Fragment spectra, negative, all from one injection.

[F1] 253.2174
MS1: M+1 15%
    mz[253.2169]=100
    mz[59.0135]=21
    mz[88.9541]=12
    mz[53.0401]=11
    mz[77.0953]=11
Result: The ion is C16H29O2-. Retention 11.3 min. Energy setting: 35.
Chance of each structure for C16H30O2 [M-H]-: 11Z-Tetradecenyl acetate, CCC=CCCCCCCCCCCOC(C)=O: 0.25; 12-methyltridec-11-enyl acetate, CC(=O)OCCCCCCCCCCC=C(C)C: 0.03; something else: 0.72
Peak assignments: 53.0401 C4H5-; 59.0135 C2H3O2-; 253.2169 C16H29O2- precursor

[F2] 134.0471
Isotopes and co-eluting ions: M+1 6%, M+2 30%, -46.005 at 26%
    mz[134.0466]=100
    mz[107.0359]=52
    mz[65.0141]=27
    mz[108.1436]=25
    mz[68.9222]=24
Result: The ion is C5H4N5-. Retention 11.3 min. Energy setting: 35.
Peak assignments: 65.0141 C3HN2- (loss of C2H3N3); 107.0359 C4H3N4- (loss of HCN); 134.0466 C5H4N5- precursor

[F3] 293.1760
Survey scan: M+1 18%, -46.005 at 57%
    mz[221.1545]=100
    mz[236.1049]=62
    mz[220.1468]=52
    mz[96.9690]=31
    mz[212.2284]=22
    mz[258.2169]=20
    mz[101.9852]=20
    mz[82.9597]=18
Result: The ion is C17H25O4-. Retention 11.4 min. Energy setting: 35.
Peak assignments: 220.1468 C14H20O2-•; 221.1545 C14H21O2- (loss of C3H4O2); 236.1049 C13H16O4-•

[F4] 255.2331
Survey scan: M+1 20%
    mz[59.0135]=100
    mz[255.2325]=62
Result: Likely formula C16H32O2 ([M-H]-, ion C16H31O2-). Likely class: Fatty Acyls. Retention 11.4 min. Energy setting: 35.
Chance of each structure for C16H32O2 [M-H]-: Palmitic acid, CCCCCCCCCCCCCCCC(=O)O: 0.30; Tetradecyl acetate, CCCCCCCCCCCCCCOC(C)=O: 0.07; something else: 0.63
Peak assignments: 59.0135 C2H3O2-; 255.2325 C16H31O2- precursor

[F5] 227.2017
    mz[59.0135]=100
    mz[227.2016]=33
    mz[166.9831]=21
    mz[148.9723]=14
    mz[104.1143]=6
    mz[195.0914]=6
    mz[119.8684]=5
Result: Likely formula C14H28O2 ([M-H]-, ion C14H27O2-). Likely class: Fatty Acyls. Retention 11.5 min. Energy setting: 35.
Chance of each structure for C14H28O2 [M-H]-: Dodecyl acetate, CCCCCCCCCCCCOC(C)=O: 0.11; Myristic acid, CCCCCCCCCCCCCC(=O)O: 0.10; something else: 0.79
Peak assignments: 59.0135 C2H3O2-; 227.2016 C14H27O2- precursor

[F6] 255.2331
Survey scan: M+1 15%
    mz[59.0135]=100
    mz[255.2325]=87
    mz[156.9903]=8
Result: The ion is C16H31O2-. Retention 11.5 min. Energy setting: 35.
Chance of each structure for C16H32O2 [M-H]-: Tetradecyl acetate, CCCCCCCCCCCCCCOC(C)=O: 0.13; tetradecan-2-yl acetate, CCCCCCCCCCCCC(C)OC(C)=O: 0.04; something else: 0.83
Peak assignments: 59.0135 C2H3O2-; 255.2325 C16H31O2- precursor

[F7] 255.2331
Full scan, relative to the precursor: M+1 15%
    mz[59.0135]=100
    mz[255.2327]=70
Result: Likely formula C16H32O2 ([M-H]-, ion C16H31O2-). Likely class: Fatty Acyls. Retention 11.5 min. Energy setting: 35.
Chance of each structure for C16H32O2 [M-H]-: Palmitic acid, CCCCCCCCCCCCCCCC(=O)O: 0.30; Tetradecyl acetate, CCCCCCCCCCCCCCOC(C)=O: 0.07; something else: 0.63
Peak assignments: 59.0135 C2H3O2-; 255.2327 C16H31O2- precursor

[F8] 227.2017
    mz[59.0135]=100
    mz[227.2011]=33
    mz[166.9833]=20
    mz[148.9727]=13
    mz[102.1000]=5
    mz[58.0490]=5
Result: Likely formula C14H28O2 ([M-H]-, ion C14H27O2-). Likely class: Fatty Acyls. Retention 11.6 min. Energy setting: 35.
Chance of each structure for C14H28O2 [M-H]-: Dodecyl acetate, CCCCCCCCCCCCOC(C)=O: 0.11; Myristic acid, CCCCCCCCCCCCCC(=O)O: 0.10; something else: 0.79
Peak assignments: 59.0135 C2H3O2-; 227.2011 C14H27O2- precursor

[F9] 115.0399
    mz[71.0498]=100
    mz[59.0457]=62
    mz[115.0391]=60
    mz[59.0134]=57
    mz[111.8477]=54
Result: The ion is C5H7O3-. Retention 11.6 min. Energy setting: 35.
Peak assignments: 59.0134 C2H3O2- (loss of C3H4O); 71.0498 C4H7O- (loss of CO2); 115.0391 C5H7O3- precursor

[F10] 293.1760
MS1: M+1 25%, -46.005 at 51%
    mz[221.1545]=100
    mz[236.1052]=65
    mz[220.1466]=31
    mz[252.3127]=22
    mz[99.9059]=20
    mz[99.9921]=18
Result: The ion is C17H25O4-. Retention 11.6 min. Energy setting: 35.
Peak assignments: 220.1466 C14H20O2-•; 221.1545 C14H21O2- (loss of C3H4O2); 236.1052 C13H16O4-•

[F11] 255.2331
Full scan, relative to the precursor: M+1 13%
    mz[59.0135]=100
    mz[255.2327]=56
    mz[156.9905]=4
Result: Likely formula C16H32O2 ([M-H]-, ion C16H31O2-). Likely class: Fatty Acyls. Retention 11.6 min. Energy setting: 35.
Chance of each structure for C16H32O2 [M-H]-: Palmitic acid, CCCCCCCCCCCCCCCC(=O)O: 0.30; Tetradecyl acetate, CCCCCCCCCCCCCCOC(C)=O: 0.07; something else: 0.63
Peak assignments: 59.0135 C2H3O2-; 255.2327 C16H31O2- precursor

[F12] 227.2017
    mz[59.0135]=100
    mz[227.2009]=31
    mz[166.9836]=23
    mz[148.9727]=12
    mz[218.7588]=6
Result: Likely formula C14H28O2 ([M-H]-, ion C14H27O2-). Likely class: Fatty Acyls. Retention 11.6 min. Energy setting: 35.
Chance of each structure for C14H28O2 [M-H]-: Dodecyl acetate, CCCCCCCCCCCCOC(C)=O: 0.11; Myristic acid, CCCCCCCCCCCCCC(=O)O: 0.10; something else: 0.79
Peak assignments: 59.0135 C2H3O2-; 227.2009 C14H27O2- precursor

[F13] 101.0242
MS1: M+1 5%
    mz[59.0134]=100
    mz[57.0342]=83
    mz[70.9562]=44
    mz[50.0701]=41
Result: The ion is C4H5O3-. Retention 11.7 min. Energy setting: 35.
Peak assignments: 57.0342 C3H5O- (loss of CO2); 59.0134 C2H3O2- (loss of C2H2O)

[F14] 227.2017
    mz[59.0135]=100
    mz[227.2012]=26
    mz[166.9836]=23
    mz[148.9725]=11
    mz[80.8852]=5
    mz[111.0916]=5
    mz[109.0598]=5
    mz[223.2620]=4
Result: Likely formula C14H28O2 ([M-H]-, ion C14H27O2-). Likely class: Fatty Acyls. Retention 11.7 min. Energy setting: 35.
Chance of each structure for C14H28O2 [M-H]-: Dodecyl acetate, CCCCCCCCCCCCOC(C)=O: 0.11; Myristic acid, CCCCCCCCCCCCCC(=O)O: 0.10; something else: 0.79
Peak assignments: 59.0135 C2H3O2-; 227.2012 C14H27O2- precursor

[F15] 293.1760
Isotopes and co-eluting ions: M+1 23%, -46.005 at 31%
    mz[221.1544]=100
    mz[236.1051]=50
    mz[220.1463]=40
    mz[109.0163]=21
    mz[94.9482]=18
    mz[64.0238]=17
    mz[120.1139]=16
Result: The ion is C17H25O4-. Retention 11.8 min. Energy setting: 35.
Peak assignments: 220.1463 C14H20O2-•; 221.1544 C14H21O2- (loss of C3H4O2); 236.1051 C13H16O4-•

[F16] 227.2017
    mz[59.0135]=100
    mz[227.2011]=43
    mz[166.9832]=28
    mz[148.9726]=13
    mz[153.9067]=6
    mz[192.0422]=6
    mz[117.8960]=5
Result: Likely formula C14H28O2 ([M-H]-, ion C14H27O2-). Likely class: Fatty Acyls. Retention 11.8 min. Energy setting: 35.
Chance of each structure for C14H28O2 [M-H]-: Dodecyl acetate, CCCCCCCCCCCCOC(C)=O: 0.11; Myristic acid, CCCCCCCCCCCCCC(=O)O: 0.10; something else: 0.79
Peak assignments: 59.0135 C2H3O2-; 227.2011 C14H27O2- precursor

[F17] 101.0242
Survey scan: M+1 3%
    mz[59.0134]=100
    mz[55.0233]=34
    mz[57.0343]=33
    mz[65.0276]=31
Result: The ion is C4H5O3-. Retention 11.9 min. Energy setting: 35.
Peak assignments: 57.0343 C3H5O- (loss of CO2); 59.0134 C2H3O2- (loss of C2H2O)

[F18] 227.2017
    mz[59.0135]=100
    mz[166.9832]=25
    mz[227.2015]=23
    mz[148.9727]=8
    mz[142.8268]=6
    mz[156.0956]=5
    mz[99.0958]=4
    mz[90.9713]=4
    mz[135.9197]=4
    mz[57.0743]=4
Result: Likely formula C14H28O2 ([M-H]-, ion C14H27O2-). Likely class: Fatty Acyls. Retention 11.9 min. Energy setting: 35.
Chance of each structure for C14H28O2 [M-H]-: Dodecyl acetate, CCCCCCCCCCCCOC(C)=O: 0.11; Myristic acid, CCCCCCCCCCCCCC(=O)O: 0.10; something else: 0.79
Peak assignments: 59.0135 C2H3O2-; 227.2015 C14H27O2- precursor

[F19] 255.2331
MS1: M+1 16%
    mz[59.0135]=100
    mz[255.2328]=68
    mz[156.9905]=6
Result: Likely formula C16H32O2 ([M-H]-, ion C16H31O2-). Likely class: Fatty Acyls. Retention 12.0 min. Energy setting: 35.
Chance of each structure for C16H32O2 [M-H]-: Palmitic acid, CCCCCCCCCCCCCCCC(=O)O: 0.30; Tetradecyl acetate, CCCCCCCCCCCCCCOC(C)=O: 0.07; something else: 0.63
Peak assignments: 59.0135 C2H3O2-; 255.2328 C16H31O2- precursor

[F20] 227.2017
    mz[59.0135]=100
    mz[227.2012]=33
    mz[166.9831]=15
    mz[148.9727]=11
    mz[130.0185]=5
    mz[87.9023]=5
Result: Likely formula C14H28O2 ([M-H]-, ion C14H27O2-). Retention 12.0 min. Energy setting: 35.
Chance of each structure for C14H28O2 [M-H]-: Dodecyl acetate, CCCCCCCCCCCCOC(C)=O: 0.11; Myristic acid, CCCCCCCCCCCCCC(=O)O: 0.10; something else: 0.79
Peak assignments: 59.0135 C2H3O2-; 227.2012 C14H27O2- precursor

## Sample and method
Species: Vibrio cholerae
Instrument: Thermo Fusion Orbitrap
Material: bacterial cells
Strain: N16961 background
Method: hilic neg
Genotype: wild type
Sample: sample source: Bacterial origin
Data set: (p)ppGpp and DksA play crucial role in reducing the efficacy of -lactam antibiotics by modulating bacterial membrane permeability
